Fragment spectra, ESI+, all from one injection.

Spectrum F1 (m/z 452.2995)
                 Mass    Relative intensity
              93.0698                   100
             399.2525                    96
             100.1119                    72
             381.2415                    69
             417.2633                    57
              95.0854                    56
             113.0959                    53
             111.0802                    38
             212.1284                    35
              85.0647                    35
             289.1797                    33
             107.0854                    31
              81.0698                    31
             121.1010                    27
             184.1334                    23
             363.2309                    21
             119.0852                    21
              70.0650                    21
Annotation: Composition C25H42NO6+; not identified further. Observed at 4.3 min.
Peaks: 81.0698 C6H9+; 85.0647 C5H9O+; 93.0698 C7H9+; 95.0854 C7H11+; 107.0854 C8H11+; 111.0802 C7H11O+; 113.0959 C7H13O+; 119.0852 C9H11+; 121.1010 C9H13+; 184.1334 C10H18NO2+; 212.1284 C11H18NO3+; 289.1797 C18H25O3+; 363.2309 C25H31O2+ loss of H11NO4; 381.2415 C25H33O3+ loss of H9NO3; 399.2525 C25H35O4+ loss of 2 H2O + NH3; 417.2633 C25H37O5+ loss of H2O + NH3

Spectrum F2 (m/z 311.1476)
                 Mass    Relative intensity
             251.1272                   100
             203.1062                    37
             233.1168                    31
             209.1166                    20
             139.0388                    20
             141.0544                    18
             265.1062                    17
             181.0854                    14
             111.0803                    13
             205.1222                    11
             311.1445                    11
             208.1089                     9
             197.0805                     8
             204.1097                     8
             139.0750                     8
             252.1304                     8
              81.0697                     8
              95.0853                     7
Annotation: C16H23O6+; most likely C16H22O6 as [M+H]+. No structure assigned. Observed at 4.3 min.
Peaks: 81.0697 C6H9+; 95.0853 C7H11+; 111.0803 C7H11O+; 139.0388 C7H7O3+; 139.0750 C8H11O2+; 141.0544 C7H9O3+; 181.0854 C10H13O3+; 197.0805 C10H13O4+; 203.1062 C13H15O2+; 205.1222 C13H17O2+; 209.1166 C12H17O3+; 233.1168 C14H17O3+ loss of C2H6O3; 251.1272 C14H19O4+ loss of C2H4O2; 265.1062 C14H17O5+ loss of C2H6O

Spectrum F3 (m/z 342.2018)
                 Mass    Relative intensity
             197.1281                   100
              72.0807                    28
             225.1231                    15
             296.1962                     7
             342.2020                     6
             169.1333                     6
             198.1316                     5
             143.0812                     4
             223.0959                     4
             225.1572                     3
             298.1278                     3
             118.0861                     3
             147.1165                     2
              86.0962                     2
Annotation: C16H28N3O5+; most likely C16H27N3O5 as [M+H]+. No structure assigned. Class: Carboxylic acids and derivatives. Observed at 4.4 min.
Peaks: 72.0807 C4H10N+; 143.0812 C6H11N2O2+; 169.1333 C9H17N2O+; 197.1281 C10H17N2O2+; 225.1231 C11H17N2O3+; 296.1962 C15H26N3O3+ loss of CH2O2; 342.2020 C16H28N3O5+ (precursor)

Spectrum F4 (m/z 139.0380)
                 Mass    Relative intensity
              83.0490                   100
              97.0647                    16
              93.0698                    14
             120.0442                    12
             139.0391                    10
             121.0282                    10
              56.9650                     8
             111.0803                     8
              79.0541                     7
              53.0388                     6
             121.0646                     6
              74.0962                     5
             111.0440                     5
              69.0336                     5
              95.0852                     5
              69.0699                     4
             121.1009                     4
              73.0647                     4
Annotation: Composition C7H7O3+; not identified further. Observed at 4.3 min.
Peaks: 53.0388 C4H5+ loss of C3H2O3; 69.0336 C4H5O+ loss of C3H2O2; 83.0490 C5H7O+ loss of C2O2; 111.0440 C6H7O2+ loss of CO; 121.0282 C7H5O2+ loss of H2O; 139.0391 C7H7O3+ (precursor)

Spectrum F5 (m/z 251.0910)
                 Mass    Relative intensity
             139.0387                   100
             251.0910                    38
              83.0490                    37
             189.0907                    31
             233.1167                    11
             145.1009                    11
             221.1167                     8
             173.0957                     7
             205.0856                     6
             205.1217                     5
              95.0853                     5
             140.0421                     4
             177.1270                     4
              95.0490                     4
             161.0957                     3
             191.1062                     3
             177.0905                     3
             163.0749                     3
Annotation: C13H15O5+; most likely C13H14O5 as [M+H]+. No structure assigned. Observed at 4.2 min.
Peaks: 83.0490 C5H7O+; 95.0853 C7H11+; 139.0387 C7H7O3+; 145.1009 C11H13+; 173.0957 C12H13O+ loss of CH2O4; 189.0907 C12H13O2+ loss of CH2O3; 205.0856 C12H13O3+ loss of CH2O2; 251.0910 C13H15O5+ (precursor)

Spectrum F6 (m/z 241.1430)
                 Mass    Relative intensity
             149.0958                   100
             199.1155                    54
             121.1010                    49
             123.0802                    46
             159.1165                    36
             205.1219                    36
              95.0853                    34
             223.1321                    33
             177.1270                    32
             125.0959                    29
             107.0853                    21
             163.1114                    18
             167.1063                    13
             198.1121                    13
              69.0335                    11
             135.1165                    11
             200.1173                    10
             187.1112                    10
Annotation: C13H21O4+; most likely C13H20O4 as [M+H]+. No structure assigned. Observed at 4.4 min.
Peaks: 69.0335 C4H5O+; 95.0853 C7H11+; 107.0853 C8H11+; 121.1010 C9H13+; 123.0802 C8H11O+; 125.0959 C8H13O+; 135.1165 C10H15+; 149.0958 C10H13O+ loss of C3H8O3; 159.1165 C12H15+ loss of CH6O4; 163.1114 C11H15O+ loss of C2H6O3; 167.1063 C10H15O2+ loss of C3H6O2; 177.1270 C12H17O+ loss of CH2O2 + H2O; 187.1112 C13H15O+ loss of 3 H2O; 205.1219 C13H17O2+ loss of 2 H2O; 223.1321 C13H19O3+ loss of H2O

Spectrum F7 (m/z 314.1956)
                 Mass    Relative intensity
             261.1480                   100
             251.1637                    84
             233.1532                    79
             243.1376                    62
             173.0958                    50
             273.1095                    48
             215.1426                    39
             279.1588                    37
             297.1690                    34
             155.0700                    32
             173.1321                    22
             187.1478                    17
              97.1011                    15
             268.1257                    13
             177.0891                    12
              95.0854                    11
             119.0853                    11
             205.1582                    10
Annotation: C16H28NO5+; most likely C16H24O5 as [M+NH4]+. No structure assigned. Observed at 4.3 min.
Peaks: 95.0854 C7H11+; 97.1011 C7H13+; 119.0853 C9H11+; 155.0700 C8H11O3+; 173.1321 C13H17+; 187.1478 C14H19+; 205.1582 C14H21O+; 215.1426 C15H19O+ loss of CH9NO4; 233.1532 C15H21O2+ loss of CH7NO3; 243.1376 C16H19O2+ loss of H9NO3; 251.1637 C15H23O3+ loss of CH5NO2; 261.1480 C16H21O3+ loss of 2 H2O + NH3; 279.1588 C16H23O4+ loss of H2O + NH3; 297.1690 C16H25O5+ loss of NH3

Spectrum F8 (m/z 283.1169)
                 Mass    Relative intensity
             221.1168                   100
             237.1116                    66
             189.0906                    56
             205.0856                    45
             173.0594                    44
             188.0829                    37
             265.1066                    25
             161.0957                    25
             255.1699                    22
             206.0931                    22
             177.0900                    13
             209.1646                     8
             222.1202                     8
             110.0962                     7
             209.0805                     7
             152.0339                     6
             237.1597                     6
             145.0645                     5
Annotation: C14H19O6+; most likely C14H18O6 as [M+H]+. No structure assigned. Observed at 4.2 min.
Peaks: 145.0645 C10H9O+; 161.0957 C11H13O+; 173.0594 C11H9O2+; 177.0900 C11H13O2+; 188.0829 C12H12O2+•; 189.0906 C12H13O2+ loss of C2H6O4; 205.0856 C12H13O3+ loss of C2H6O3; 206.0931 C12H14O3+•; 209.0805 C11H13O4+ loss of C3H6O2; 221.1168 C13H17O3+ loss of CH2O3; 237.1116 C13H17O4+ loss of CH2O2; 265.1066 C14H17O5+ loss of H2O

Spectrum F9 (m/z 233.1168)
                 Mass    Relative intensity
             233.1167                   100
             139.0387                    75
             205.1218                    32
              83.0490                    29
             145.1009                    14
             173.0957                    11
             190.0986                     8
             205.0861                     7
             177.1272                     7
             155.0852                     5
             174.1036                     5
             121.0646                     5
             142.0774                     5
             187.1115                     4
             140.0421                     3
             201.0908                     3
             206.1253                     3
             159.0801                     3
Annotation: Composition C14H17O3+; not identified further. Observed at 4.2 min.
Peaks: 83.0490 C5H7O+; 121.0646 C8H9O+; 139.0387 C7H7O3+ loss of C7H10; 145.1009 C11H13+ loss of C3H4O3; 155.0852 C12H11+ loss of C2H6O3; 173.0957 C12H13O+ loss of C2H4O2; 177.1272 C12H17O+ loss of C2O2; 187.1115 C13H15O+ loss of CH2O2; 190.0986 C12H14O2+•; 201.0908 C13H13O2+ loss of CH4O; 205.0861 C12H13O3+ loss of C2H4; 205.1218 C13H17O2+ loss of CO; 233.1167 C14H17O3+ (precursor)

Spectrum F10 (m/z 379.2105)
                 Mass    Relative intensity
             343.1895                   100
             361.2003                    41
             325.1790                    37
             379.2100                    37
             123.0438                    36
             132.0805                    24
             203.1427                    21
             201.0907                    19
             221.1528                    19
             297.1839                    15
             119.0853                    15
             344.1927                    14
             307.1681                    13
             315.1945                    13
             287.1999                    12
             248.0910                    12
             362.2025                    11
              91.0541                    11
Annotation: Composition C21H31O6+; not identified further. Observed at 4.3 min.
Peaks: 91.0541 C7H7+; 119.0853 C9H11+; 123.0438 C7H7O2+; 201.0907 C13H13O2+; 203.1427 C14H19O+; 221.1528 C14H21O2+; 287.1999 C19H27O2+ loss of C2H4O4; 297.1839 C20H25O2+ loss of CH6O4; 307.1681 C21H23O2+ loss of H8O4; 315.1945 C20H27O3+ loss of CH2O2 + H2O; 325.1790 C21H25O3+ loss of 3 H2O; 343.1895 C21H27O4+ loss of 2 H2O; 361.2003 C21H29O5+ loss of H2O; 379.2100 C21H31O6+ (precursor)

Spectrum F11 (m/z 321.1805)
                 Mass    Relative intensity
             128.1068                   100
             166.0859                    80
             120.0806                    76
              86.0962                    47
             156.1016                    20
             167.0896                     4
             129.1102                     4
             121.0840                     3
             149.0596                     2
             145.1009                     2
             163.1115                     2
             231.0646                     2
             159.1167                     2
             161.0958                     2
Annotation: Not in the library, but it fragments like Valylphenylalanine (CC(C)C(N)C(=O)NC(Cc1ccccc1)C(=O)O) offset by +56.0262 = +C3H4O. Likely C17H24N2O4, observed as [M+H]+. The link is tentative. Observed at 4.2 min.
Peaks: 120.0806 C8H10N+; 128.1068 C7H14NO+; 149.0596 C9H9O2+; 161.0958 C11H13O+; 166.0859 C9H12NO2+

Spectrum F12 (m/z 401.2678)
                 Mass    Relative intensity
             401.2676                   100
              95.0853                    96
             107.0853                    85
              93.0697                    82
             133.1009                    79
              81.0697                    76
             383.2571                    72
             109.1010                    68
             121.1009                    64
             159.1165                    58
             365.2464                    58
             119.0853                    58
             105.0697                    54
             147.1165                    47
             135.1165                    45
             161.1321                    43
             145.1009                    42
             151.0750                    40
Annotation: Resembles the [M+H]+ spectrum of terpestacin (CC1=CCC2(C)C(=O)C(=O)C(=C(C)CO)C2CCC(C)C(O)CCC(C)=CCC1, m/z 403.2843); the precursor differs by -H2. That gives C25H36O4 ([M+H]+). Most simply two fewer hydrogens (one more ring or double bond), position undetermined. Treat the relationship as a lead only. Observed at 4.2 min.
Peaks: 81.0697 C6H9+; 93.0697 C7H9+; 95.0853 C7H11+; 105.0697 C8H9+; 107.0853 C8H11+; 109.1010 C8H13+; 119.0853 C9H11+; 121.1009 C9H13+; 133.1009 C10H13+; 135.1165 C10H15+; 145.1009 C11H13+; 147.1165 C11H15+; 151.0750 C9H11O2+; 159.1165 C12H15+; 161.1321 C12H17+; 365.2464 C25H33O2+ loss of 2 H2O; 383.2571 C25H35O3+ loss of H2O; 401.2676 C25H37O4+ (precursor)

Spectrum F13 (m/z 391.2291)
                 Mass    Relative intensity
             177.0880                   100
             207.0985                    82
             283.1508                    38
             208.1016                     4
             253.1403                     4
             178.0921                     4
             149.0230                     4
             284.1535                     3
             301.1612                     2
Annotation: [M+H]+, C15H30N6O6, COCN(COC)c1nc(N(COC)COC)nc(N(COC)COC)n1, Hexa(methoxymethyl)melamine [level 2] Isomers are not excluded. Observed at 4.4 min.
Peaks: 177.0880 C7H9N6+; 207.0985 C8H11N6O+; 301.1612 C11H21N6O4+ loss of C4H10O2

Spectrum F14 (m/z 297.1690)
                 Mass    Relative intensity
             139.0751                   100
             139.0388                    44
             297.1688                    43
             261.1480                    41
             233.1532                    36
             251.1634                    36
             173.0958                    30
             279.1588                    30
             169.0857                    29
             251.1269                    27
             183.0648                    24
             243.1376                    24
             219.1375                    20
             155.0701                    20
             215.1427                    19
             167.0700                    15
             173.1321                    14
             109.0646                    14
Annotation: Composition C16H25O5+; not identified further. Observed at 4.3 min.
Peaks: 109.0646 C7H9O+; 139.0388 C7H7O3+; 139.0751 C8H11O2+; 155.0701 C8H11O3+; 167.0700 C9H11O3+; 169.0857 C9H13O3+; 173.1321 C13H17+; 183.0648 C9H11O4+; 215.1427 C15H19O+ loss of CH6O4; 219.1375 C14H19O2+ loss of C2H6O3; 233.1532 C15H21O2+ loss of CH2O2 + H2O; 243.1376 C16H19O2+ loss of 3 H2O; 251.1269 C14H19O4+ loss of C2H6O; 251.1634 C15H23O3+ loss of CH2O2; 261.1480 C16H21O3+ loss of 2 H2O; 279.1588 C16H23O4+ loss of H2O; 297.1688 C16H25O5+ (precursor)

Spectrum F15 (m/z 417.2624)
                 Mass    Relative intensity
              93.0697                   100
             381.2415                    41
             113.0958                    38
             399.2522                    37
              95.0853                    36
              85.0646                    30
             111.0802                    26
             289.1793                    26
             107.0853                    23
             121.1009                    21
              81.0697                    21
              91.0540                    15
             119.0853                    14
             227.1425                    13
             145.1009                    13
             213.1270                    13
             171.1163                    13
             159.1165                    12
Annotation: Composition C25H37O5+; not identified further. Observed at 4.3 min.
Peaks: 81.0697 C6H9+; 85.0646 C5H9O+; 91.0540 C7H7+; 93.0697 C7H9+; 95.0853 C7H11+; 107.0853 C8H11+; 111.0802 C7H11O+; 113.0958 C7H13O+; 119.0853 C9H11+; 121.1009 C9H13+; 145.1009 C11H13+; 159.1165 C12H15+; 171.1163 C13H15+; 213.1270 C15H17O+; 227.1425 C16H19O+; 289.1793 C18H25O3+; 381.2415 C25H33O3+ loss of 2 H2O; 399.2522 C25H35O4+ loss of H2O

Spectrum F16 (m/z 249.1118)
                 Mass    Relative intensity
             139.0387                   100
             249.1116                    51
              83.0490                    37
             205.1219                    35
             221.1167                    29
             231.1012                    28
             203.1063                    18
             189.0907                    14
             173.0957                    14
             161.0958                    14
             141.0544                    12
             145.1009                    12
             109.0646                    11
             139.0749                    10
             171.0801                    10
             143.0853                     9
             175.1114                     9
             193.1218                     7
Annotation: Composition C14H17O4+; not identified further. Observed at 4.2 min.
Peaks: 83.0490 C5H7O+; 109.0646 C7H9O+; 139.0387 C7H7O3+; 139.0749 C8H11O2+; 141.0544 C7H9O3+; 143.0853 C11H11+; 145.1009 C11H13+; 161.0958 C11H13O+ loss of C3H4O3; 171.0801 C12H11O+ loss of C2H6O3; 173.0957 C12H13O+ loss of C2H4O3; 175.1114 C12H15O+ loss of C2H2O3; 189.0907 C12H13O2+ loss of C2H4O2; 193.1218 C12H17O2+ loss of C2O2; 203.1063 C13H15O2+ loss of CH2O2; 205.1219 C13H17O2+ loss of CO2; 221.1167 C13H17O3+ loss of CO; 231.1012 C14H15O3+ loss of H2O; 249.1116 C14H17O4+ (precursor)

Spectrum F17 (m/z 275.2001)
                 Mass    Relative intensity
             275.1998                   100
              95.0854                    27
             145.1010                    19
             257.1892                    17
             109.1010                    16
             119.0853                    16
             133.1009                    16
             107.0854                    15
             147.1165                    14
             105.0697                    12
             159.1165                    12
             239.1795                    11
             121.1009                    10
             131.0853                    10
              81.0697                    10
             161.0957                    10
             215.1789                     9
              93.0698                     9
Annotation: Composition C18H27O2+; not identified further. Class: Fatty Acyls. Observed at 4.3 min.
Peaks: 81.0697 C6H9+; 93.0698 C7H9+; 95.0854 C7H11+; 105.0697 C8H9+; 107.0854 C8H11+; 109.1010 C8H13+; 119.0853 C9H11+; 121.1009 C9H13+; 131.0853 C10H11+; 133.1009 C10H13+; 145.1010 C11H13+; 147.1165 C11H15+; 159.1165 C12H15+; 161.0957 C11H13O+; 215.1789 C16H23+ loss of C2H4O2; 239.1795 C18H23+ loss of 2 H2O; 257.1892 C18H25O+ loss of H2O; 275.1998 C18H27O2+ (precursor)

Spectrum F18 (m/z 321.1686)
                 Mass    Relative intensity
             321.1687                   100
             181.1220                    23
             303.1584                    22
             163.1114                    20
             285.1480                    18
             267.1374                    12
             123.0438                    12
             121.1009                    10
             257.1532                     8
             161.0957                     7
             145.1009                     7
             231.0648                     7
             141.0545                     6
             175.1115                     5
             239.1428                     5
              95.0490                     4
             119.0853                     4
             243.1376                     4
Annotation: Level 4: C18H24O5 | [M+H]+. Observed at 4.1 min.
Peaks: 95.0490 C6H7O+; 119.0853 C9H11+; 121.1009 C9H13+; 123.0438 C7H7O2+; 141.0545 C7H9O3+; 145.1009 C11H13+; 161.0957 C11H13O+; 163.1114 C11H15O+; 175.1115 C12H15O+; 181.1220 C11H17O2+; 239.1428 C17H19O+ loss of CH6O4; 243.1376 C16H19O2+ loss of C2H6O3; 257.1532 C17H21O2+ loss of CH2O2 + H2O; 267.1374 C18H19O2+ loss of 3 H2O; 285.1480 C18H21O3+ loss of 2 H2O; 303.1584 C18H23O4+ loss of H2O; 321.1687 C18H25O5+ (precursor)

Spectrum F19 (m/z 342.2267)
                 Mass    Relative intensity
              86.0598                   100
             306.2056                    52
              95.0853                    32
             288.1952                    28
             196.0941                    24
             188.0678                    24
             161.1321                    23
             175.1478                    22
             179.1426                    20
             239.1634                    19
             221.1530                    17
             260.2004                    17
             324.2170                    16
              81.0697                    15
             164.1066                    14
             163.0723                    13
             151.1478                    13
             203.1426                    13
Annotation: C18H32NO5+; most likely C18H31NO5 as [M+H]+. No structure assigned. Observed at 4.2 min.
Peaks: 81.0697 C6H9+; 86.0598 C4H8NO+; 95.0853 C7H11+; 151.1478 C11H19+; 161.1321 C12H17+; 164.1066 C10H14NO+; 175.1478 C13H19+; 179.1426 C12H19O+; 221.1530 C14H21O2+; 239.1634 C14H23O3+; 260.2004 C17H26NO+ loss of CH6O4; 288.1952 C18H26NO2+ loss of 3 H2O; 306.2056 C18H28NO3+ loss of 2 H2O; 324.2170 C18H30NO4+ loss of H2O

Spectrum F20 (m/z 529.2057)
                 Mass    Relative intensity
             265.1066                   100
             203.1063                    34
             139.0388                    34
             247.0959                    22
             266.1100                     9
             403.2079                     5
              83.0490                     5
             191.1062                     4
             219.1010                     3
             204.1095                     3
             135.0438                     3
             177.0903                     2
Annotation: Composition C28H33O10+; not identified further. Observed at 4.3 min.
Peaks: 83.0490 C5H7O+; 139.0388 C7H7O3+; 191.1062 C12H15O2+; 203.1063 C13H15O2+; 247.0959 C14H15O4+; 265.1066 C14H17O5+

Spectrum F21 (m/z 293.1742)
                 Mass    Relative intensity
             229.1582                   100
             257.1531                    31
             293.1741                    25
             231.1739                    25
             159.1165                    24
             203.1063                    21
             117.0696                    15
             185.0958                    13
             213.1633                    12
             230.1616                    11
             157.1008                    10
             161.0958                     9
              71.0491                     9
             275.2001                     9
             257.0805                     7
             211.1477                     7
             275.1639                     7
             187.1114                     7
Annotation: Composition C17H25O4+; not identified further. Observed at 4.1 min.
Peaks: 71.0491 C4H7O+; 117.0696 C9H9+; 157.1008 C12H13+; 159.1165 C12H15+; 161.0958 C11H13O+; 187.1114 C13H15O+; 203.1063 C13H15O2+ loss of C4H10O2; 211.1477 C16H19+ loss of CH6O4; 213.1633 C16H21+ loss of CH4O4; 229.1582 C16H21O+ loss of CH2O2 + H2O; 231.1739 C16H23O+ loss of CH2O3; 257.1531 C17H21O2+ loss of 2 H2O; 275.1639 C17H23O3+ loss of H2O; 293.1741 C17H25O4+ (precursor)

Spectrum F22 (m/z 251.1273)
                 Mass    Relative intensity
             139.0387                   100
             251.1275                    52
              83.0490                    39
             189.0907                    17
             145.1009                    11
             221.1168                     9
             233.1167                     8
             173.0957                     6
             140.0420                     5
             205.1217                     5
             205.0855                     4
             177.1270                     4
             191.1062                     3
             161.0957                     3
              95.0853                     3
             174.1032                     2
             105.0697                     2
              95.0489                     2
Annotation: C14H19O4+; most likely C14H18O4 as [M+H]+. No structure assigned. Class: Pyrans. Observed at 4.2 min.
Peaks: 83.0490 C5H7O+; 139.0387 C7H7O3+; 145.1009 C11H13+; 173.0957 C12H13O+ loss of C2H6O3; 189.0907 C12H13O2+ loss of C2H6O2; 205.1217 C13H17O2+ loss of CH2O2; 221.1168 C13H17O3+ loss of CH2O; 233.1167 C14H17O3+ loss of H2O; 251.1275 C14H19O4+ (precursor)

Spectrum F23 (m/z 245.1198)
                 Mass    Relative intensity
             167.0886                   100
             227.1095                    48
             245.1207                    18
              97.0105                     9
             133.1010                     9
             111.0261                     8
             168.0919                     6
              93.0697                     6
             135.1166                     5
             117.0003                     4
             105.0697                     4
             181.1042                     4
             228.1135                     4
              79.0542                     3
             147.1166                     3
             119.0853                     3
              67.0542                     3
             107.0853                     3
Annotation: Composition C12H21O3S+; not identified further. Observed at 4.1 min.
Peaks: 93.0697 C7H9+; 97.0105 C5H5S+; 105.0697 C8H9+; 111.0261 C6H7S+; 117.0003 C4H5O2S+; 133.1010 C10H13+; 135.1166 C10H15+; 167.0886 C10H15S+ loss of C2H6O3; 227.1095 C12H19O2S+ loss of H2O; 245.1207 C12H21O3S+ (precursor)

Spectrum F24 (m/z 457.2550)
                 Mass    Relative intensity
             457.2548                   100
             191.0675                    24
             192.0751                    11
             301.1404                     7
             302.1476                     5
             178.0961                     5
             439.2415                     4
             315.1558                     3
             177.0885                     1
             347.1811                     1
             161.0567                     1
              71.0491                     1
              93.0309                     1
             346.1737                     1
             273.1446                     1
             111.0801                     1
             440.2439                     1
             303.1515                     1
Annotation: C25H38NaO6+; most likely C25H38O6 as [M+Na]+. No structure assigned. Observed at 4.3 min.
Peaks: 71.0491 C4H7O+; 161.0567 C8H10NaO2+; 177.0885 C9H14NaO2+; 191.0675 C9H12NaO3+; 301.1404 C16H22NaO4+; 302.1476 C16H23NaO4+•; 315.1558 C17H24NaO4+; 347.1811 C18H28NaO5+; 457.2548 C25H38NaO6+ (precursor)

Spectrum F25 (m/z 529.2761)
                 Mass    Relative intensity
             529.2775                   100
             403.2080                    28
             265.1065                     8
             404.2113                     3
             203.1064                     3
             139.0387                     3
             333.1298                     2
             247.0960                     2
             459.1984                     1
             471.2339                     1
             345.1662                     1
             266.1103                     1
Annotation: C28H42NaO8+; most likely C28H42O8 as [M+Na]+. No structure assigned. Observed at 4.4 min.
Peaks: 139.0387 C7H7O3+; 203.1064 C13H15O2+; 247.0960 C14H15O4+; 265.1065 C14H17O5+; 333.1298 C16H22NaO6+; 403.2080 C21H32NaO6+; 529.2775 C28H42NaO8+ (precursor)

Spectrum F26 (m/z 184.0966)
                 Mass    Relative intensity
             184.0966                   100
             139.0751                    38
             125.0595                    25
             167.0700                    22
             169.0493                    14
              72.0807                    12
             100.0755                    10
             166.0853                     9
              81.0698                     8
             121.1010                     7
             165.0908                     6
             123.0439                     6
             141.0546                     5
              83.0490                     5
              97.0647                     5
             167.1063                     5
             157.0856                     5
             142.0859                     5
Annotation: C9H14NO3+; most likely C9H13NO3 as [M+H]+. No structure assigned. Observed at 4.2 min.
Ranked candidates for C9H13NO3 [M+H]+: 3-Aipta, CC(=O)C1=C(O)C(C(C)C)NC1=O 0.19; other 0.81
Peaks: 72.0807 C4H10N+; 81.0698 C6H9+; 83.0490 C5H7O+; 97.0647 C6H9O+ loss of C3H5NO2; 100.0755 C5H10NO+ loss of C4H4O2; 123.0439 C7H7O2+ loss of C2H7NO; 125.0595 C7H9O2+ loss of C2H5NO; 139.0751 C8H11O2+ loss of CH3NO; 141.0546 C7H9O3+ loss of C2H5N; 142.0859 C7H12NO2+ loss of C2H2O; 157.0856 C8H13O3+ loss of HCN; 166.0853 C9H12NO2+ loss of H2O; 167.0700 C9H11O3+ loss of NH3; 184.0966 C9H14NO3+ (precursor)

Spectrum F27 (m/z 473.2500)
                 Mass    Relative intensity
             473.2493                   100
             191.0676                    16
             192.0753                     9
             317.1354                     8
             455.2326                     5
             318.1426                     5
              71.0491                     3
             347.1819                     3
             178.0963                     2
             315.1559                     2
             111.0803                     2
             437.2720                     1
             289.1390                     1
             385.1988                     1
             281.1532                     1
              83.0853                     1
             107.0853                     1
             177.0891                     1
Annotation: C25H38NaO7+; most likely C25H38O7 as [M+Na]+. No structure assigned. Observed at 4.2 min.
Peaks: 71.0491 C4H7O+; 83.0853 C6H11+; 107.0853 C8H11+; 111.0803 C7H11O+; 177.0891 C9H14NaO2+; 191.0676 C9H12NaO3+; 315.1559 C17H24NaO4+; 317.1354 C16H22NaO5+; 318.1426 C16H23NaO5+•; 347.1819 C18H28NaO5+; 385.1988 C21H30NaO5+ loss of C4H8O2; 473.2493 C25H38NaO7+ (precursor)

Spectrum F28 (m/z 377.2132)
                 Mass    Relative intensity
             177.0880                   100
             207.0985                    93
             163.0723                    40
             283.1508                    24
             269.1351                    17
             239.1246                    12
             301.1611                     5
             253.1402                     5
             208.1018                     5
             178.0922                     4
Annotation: [M+H]+ of C14H28N6O6; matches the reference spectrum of N(COC)(COC)c1nc(N(CO)COC)nc(N(COC)COC)n1. Stereochemistry is not determined. Observed at 4.3 min.
Peaks: 163.0723 C6H7N6+; 177.0880 C7H9N6+; 207.0985 C8H11N6O+; 283.1508 C11H19N6O3+ loss of C3H10O3; 301.1611 C11H21N6O4+ loss of C3H8O2

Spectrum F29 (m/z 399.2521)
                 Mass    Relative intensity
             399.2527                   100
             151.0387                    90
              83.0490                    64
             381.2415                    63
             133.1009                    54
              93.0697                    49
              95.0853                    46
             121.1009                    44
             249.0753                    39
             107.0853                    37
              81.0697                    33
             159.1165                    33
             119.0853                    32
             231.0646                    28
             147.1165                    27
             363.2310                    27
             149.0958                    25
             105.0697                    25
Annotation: Composition C25H35O4+; not identified further. Observed at 4.4 min.
Peaks: 81.0697 C6H9+; 83.0490 C5H7O+; 93.0697 C7H9+; 95.0853 C7H11+; 105.0697 C8H9+; 107.0853 C8H11+; 119.0853 C9H11+; 121.1009 C9H13+; 133.1009 C10H13+; 147.1165 C11H15+; 149.0958 C10H13O+; 151.0387 C8H7O3+; 159.1165 C12H15+; 231.0646 C13H11O4+; 363.2310 C25H31O2+ loss of 2 H2O; 381.2415 C25H33O3+ loss of H2O; 399.2527 C25H35O4+ (precursor)

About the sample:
Organism or sample type: Alternaria
Mass spectrometer: Q Exactive
Study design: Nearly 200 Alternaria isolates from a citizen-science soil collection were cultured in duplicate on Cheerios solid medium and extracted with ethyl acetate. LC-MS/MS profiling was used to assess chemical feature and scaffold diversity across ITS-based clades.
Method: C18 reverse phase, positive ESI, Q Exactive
Time: 3 weeks
Material: fungal culture extract
Extract: ethyl acetate
Dataset: Chemical and Genetic Fungal Diversity
